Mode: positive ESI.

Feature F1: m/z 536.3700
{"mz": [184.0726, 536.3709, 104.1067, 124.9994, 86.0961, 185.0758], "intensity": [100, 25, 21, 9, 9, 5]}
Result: Lipid: LPC 19:1 (C27H54NO7P, [M+H]+). RT 683 s.
Assigned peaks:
  m/z 86.0961 C5H12N+
  m/z 104.1067 C5H14NO+
  m/z 124.9994 C2H6O4P+
  m/z 184.0726 C5H15NO4P+
  m/z 536.3709 C27H55NO7P+ precursor

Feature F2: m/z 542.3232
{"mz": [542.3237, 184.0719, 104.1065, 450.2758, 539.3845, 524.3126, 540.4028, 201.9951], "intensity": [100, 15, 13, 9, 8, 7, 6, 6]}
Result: Level 3: LPC 20:5 | C28H48NO7P | [M+H]+. Double-bond position and branching are not determined. RT 694 s.
Assigned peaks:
  m/z 104.1065 C5H14NO+
  m/z 184.0719 C5H15NO4P+
  m/z 450.2758 C25H41NO4P+ (loss of C3H8O3)
  m/z 524.3126 C28H47NO6P+ (loss of H2O)
  m/z 542.3237 C28H49NO7P+ precursor

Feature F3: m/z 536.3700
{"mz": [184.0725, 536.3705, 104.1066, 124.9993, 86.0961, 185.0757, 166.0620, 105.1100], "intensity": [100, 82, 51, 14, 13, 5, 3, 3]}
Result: [M+H]+ of LPC 19:1, C27H54NO7P (rule-based lipid annotation). RT 698 s.
Assigned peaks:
  m/z 86.0961 C5H12N+
  m/z 104.1066 C5H14NO+
  m/z 124.9993 C2H6O4P+
  m/z 184.0725 C5H15NO4P+
  m/z 536.3705 C27H55NO7P+ precursor

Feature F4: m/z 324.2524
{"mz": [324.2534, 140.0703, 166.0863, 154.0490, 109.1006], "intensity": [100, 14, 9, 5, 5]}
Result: Composition C19H34NO3+; not identified further. Confidence 0.99. RT 698 s.
Assigned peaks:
  m/z 109.1006 C8H13+
  m/z 140.0703 C7H10NO2+
  m/z 154.0490 C7H8NO3+
  m/z 166.0863 C9H12NO2+
  m/z 324.2534 C19H34NO3+ precursor

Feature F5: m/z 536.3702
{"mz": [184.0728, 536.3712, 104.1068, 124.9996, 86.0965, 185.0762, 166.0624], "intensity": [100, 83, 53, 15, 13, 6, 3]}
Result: Fragments are those of a lysophosphatidylcholine. Mass fits LPC 19:1, C27H54NO7P, as [M+H]+. Double-bond position and branching are not determined. RT 701 s.
Assigned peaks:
  m/z 86.0965 C5H12N+
  m/z 104.1068 C5H14NO+
  m/z 124.9996 C2H6O4P+
  m/z 184.0728 C5H15NO4P+
  m/z 536.3712 C27H55NO7P+ precursor

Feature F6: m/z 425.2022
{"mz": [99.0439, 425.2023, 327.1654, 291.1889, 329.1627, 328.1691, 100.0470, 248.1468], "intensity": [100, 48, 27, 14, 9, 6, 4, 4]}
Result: Unassigned. RT 702 s.

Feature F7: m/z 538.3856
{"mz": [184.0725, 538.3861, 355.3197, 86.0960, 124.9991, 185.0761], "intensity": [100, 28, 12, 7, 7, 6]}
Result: Lipid: LPC 19:0 (C27H56NO7P, [M+H]+). RT 725 s.
Assigned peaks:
  m/z 86.0960 C5H12N+
  m/z 124.9991 C2H6O4P+
  m/z 184.0725 C5H15NO4P+
  m/z 355.3197 C22H43O3+
  m/z 538.3861 C27H57NO7P+ precursor

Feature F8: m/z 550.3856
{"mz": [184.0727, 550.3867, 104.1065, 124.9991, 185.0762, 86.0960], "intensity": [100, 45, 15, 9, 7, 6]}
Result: Level 3: LPC 20:1 | C28H56NO7P | [M+H]+. RT 726 s.
Assigned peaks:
  m/z 86.0960 C5H12N+
  m/z 104.1065 C5H14NO+
  m/z 124.9991 C2H6O4P+
  m/z 184.0727 C5H15NO4P+
  m/z 550.3867 C28H57NO7P+ precursor

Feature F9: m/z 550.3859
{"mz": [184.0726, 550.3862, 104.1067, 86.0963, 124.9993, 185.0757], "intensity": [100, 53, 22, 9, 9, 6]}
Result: Fragments are those of a lysophosphatidylcholine. Mass fits LPC 20:1, C28H56NO7P, as [M+H]+. RT 728 s.
Assigned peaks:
  m/z 86.0963 C5H12N+
  m/z 104.1067 C5H14NO+
  m/z 124.9993 C2H6O4P+
  m/z 184.0726 C5H15NO4P+
  m/z 550.3862 C28H57NO7P+ precursor

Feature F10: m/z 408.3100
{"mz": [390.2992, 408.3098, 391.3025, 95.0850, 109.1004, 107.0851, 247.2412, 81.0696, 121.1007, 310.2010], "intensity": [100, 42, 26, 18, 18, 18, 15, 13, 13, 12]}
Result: C24H42NO4+; most likely C24H41NO4 as [M+H]+. No structure assigned. Confidence 0.84. RT 729 s.
Assigned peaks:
  m/z 81.0696 C6H9+
  m/z 95.0850 C7H11+
  m/z 107.0851 C8H11+
  m/z 109.1004 C8H13+
  m/z 121.1007 C9H13+
  m/z 247.2412 C18H31+
  m/z 310.2010 C17H28NO4+ (loss of C7H14)
  m/z 390.2992 C24H40NO3+ (loss of H2O)
  m/z 408.3098 C24H42NO4+ precursor

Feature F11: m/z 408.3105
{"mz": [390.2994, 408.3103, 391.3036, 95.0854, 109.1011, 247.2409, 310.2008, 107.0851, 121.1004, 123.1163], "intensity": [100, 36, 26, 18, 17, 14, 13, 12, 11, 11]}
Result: C24H42NO4+; most likely C24H41NO4 as [M+H]+. No structure assigned. Confidence 0.84. RT 731 s.
Assigned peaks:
  m/z 95.0854 C7H11+
  m/z 107.0851 C8H11+
  m/z 109.1011 C8H13+
  m/z 121.1004 C9H13+
  m/z 123.1163 C9H15+
  m/z 247.2409 C18H31+
  m/z 310.2008 C17H28NO4+ (loss of C7H14)
  m/z 390.2994 C24H40NO3+ (loss of H2O)
  m/z 408.3103 C24H42NO4+ precursor

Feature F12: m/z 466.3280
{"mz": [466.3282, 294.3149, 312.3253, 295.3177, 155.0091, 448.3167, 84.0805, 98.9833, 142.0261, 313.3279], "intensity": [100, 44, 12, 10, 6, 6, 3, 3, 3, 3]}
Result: C23H49NO6P+; most likely C23H48NO6P as [M+H]+. No structure assigned. Class: Glycerophospholipids. Confidence 0.97. RT 733 s.
Possible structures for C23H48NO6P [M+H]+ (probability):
  CCCCCCCCC=CCCCCCCCCNCCOP(=O)(O)OCC(O)CO (in silico), p=0.09
  something else, p=0.91
Assigned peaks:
  m/z 84.0805 C5H10N+
  m/z 98.9833 H4O4P+
  m/z 142.0261 C2H9NO4P+
  m/z 155.0091 C3H8O5P+
  m/z 294.3149 C20H40N+
  m/z 312.3253 C20H42NO+
  m/z 448.3167 C23H47NO5P+ (loss of H2O)
  m/z 466.3282 C23H49NO6P+ precursor

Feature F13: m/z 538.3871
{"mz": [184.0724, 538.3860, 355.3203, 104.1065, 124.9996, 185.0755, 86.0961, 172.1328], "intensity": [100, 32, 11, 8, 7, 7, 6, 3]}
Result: Fragments are those of a lysophosphatidylcholine. Mass fits LPC 19:0, C27H56NO7P, as [M+H]+. RT 733 s.
Assigned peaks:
  m/z 86.0961 C5H12N+
  m/z 104.1065 C5H14NO+
  m/z 124.9996 C2H6O4P+
  m/z 184.0724 C5H15NO4P+
  m/z 355.3203 C22H43O3+
  m/z 538.3860 C27H57NO7P+ precursor

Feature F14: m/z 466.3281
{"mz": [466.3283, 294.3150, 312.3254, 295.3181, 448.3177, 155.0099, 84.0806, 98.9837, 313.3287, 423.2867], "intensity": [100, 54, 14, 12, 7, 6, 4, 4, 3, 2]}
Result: C23H49NO6P+; most likely C23H48NO6P as [M+H]+. No structure assigned. Class: Glycerophospholipids. Confidence 0.97. RT 734 s.
Possible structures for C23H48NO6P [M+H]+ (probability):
  CCCCCCCCC=CCCCCCCCCNCCOP(=O)(O)OCC(O)CO (in silico), p=0.09
  something else, p=0.91
Assigned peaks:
  m/z 84.0806 C5H10N+
  m/z 98.9837 H4O4P+
  m/z 155.0099 C3H8O5P+
  m/z 294.3150 C20H40N+
  m/z 312.3254 C20H42NO+
  m/z 423.2867 C21H44O6P+ (loss of C2H5N)
  m/z 448.3177 C23H47NO5P+ (loss of H2O)
  m/z 466.3283 C23H49NO6P+ precursor

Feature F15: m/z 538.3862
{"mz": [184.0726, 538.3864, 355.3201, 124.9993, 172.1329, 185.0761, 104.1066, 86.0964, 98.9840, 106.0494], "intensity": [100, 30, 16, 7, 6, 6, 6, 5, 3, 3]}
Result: [M+H]+ of LPC 19:0, C27H56NO7P (rule-based lipid annotation). RT 735 s.
Assigned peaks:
  m/z 86.0964 C5H12N+
  m/z 104.1066 C5H14NO+
  m/z 124.9993 C2H6O4P+
  m/z 172.1329 C9H18NO2+
  m/z 184.0726 C5H15NO4P+
  m/z 355.3201 C22H43O3+
  m/z 538.3864 C27H57NO7P+ precursor

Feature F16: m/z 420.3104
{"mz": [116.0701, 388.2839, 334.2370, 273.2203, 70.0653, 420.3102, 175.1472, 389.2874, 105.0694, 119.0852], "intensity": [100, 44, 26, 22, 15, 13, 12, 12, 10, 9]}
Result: C25H42NO4+; most likely C25H41NO4 as [M+H]+. No structure assigned. Confidence 0.92. RT 739 s.
Assigned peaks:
  m/z 70.0653 C4H8N+
  m/z 105.0694 C8H9+
  m/z 116.0701 C5H10NO2+
  m/z 119.0852 C9H11+
  m/z 175.1472 C13H19+
  m/z 273.2203 C19H29O+
  m/z 334.2370 C20H32NO3+ (loss of C5H10O)
  m/z 388.2839 C24H38NO3+ (loss of CH4O)
  m/z 420.3102 C25H42NO4+ precursor

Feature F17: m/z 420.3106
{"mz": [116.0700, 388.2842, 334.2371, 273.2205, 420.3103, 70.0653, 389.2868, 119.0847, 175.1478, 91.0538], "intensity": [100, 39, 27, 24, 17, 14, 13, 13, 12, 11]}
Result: C25H42NO4+; most likely C25H41NO4 as [M+H]+. No structure assigned. Confidence 0.92. RT 743 s.
Assigned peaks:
  m/z 70.0653 C4H8N+
  m/z 91.0538 C7H7+
  m/z 116.0700 C5H10NO2+
  m/z 119.0847 C9H11+
  m/z 175.1478 C13H19+
  m/z 273.2205 C19H29O+
  m/z 334.2371 C20H32NO3+ (loss of C5H10O)
  m/z 388.2842 C24H38NO3+ (loss of CH4O)
  m/z 420.3103 C25H42NO4+ precursor

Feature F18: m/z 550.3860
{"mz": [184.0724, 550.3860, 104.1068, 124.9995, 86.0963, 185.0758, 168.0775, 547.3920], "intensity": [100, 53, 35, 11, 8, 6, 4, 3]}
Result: LPC 20:1, C28H56NO7P, [M+H]+; lysophosphatidylcholine by its class-specific fragments. RT 743 s.
Assigned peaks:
  m/z 86.0963 C5H12N+
  m/z 104.1068 C5H14NO+
  m/z 124.9995 C2H6O4P+
  m/z 168.0775 C5H15NO3P+
  m/z 184.0724 C5H15NO4P+
  m/z 550.3860 C28H57NO7P+ precursor

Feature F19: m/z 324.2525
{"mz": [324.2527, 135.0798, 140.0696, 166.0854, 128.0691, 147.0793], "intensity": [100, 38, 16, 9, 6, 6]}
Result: Composition C19H34NO3+; not identified further. Confidence 0.96. RT 743 s.
Assigned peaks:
  m/z 135.0798 C9H11O+
  m/z 140.0696 C7H10NO2+
  m/z 147.0793 C10H11O+
  m/z 166.0854 C9H12NO2+
  m/z 324.2527 C19H34NO3+ precursor

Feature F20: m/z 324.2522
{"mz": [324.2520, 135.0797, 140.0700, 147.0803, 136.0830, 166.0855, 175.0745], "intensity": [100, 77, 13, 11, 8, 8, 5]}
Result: Composition C19H34NO3+; not identified further. Confidence 0.96. RT 745 s.
Assigned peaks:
  m/z 135.0797 C9H11O+
  m/z 140.0700 C7H10NO2+
  m/z 147.0803 C10H11O+
  m/z 166.0855 C9H12NO2+
  m/z 175.0745 C11H11O2+
  m/z 324.2520 C19H34NO3+ precursor

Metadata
Species: Discodermia (sponge)
Extract: dichloromethane-methanol (1:1)
Material: frozen sponge tissue
Method: C18 reversed phase, positive ESI, Bruker ImpactII Qq-TOF
Setting: Solomon Islands
Data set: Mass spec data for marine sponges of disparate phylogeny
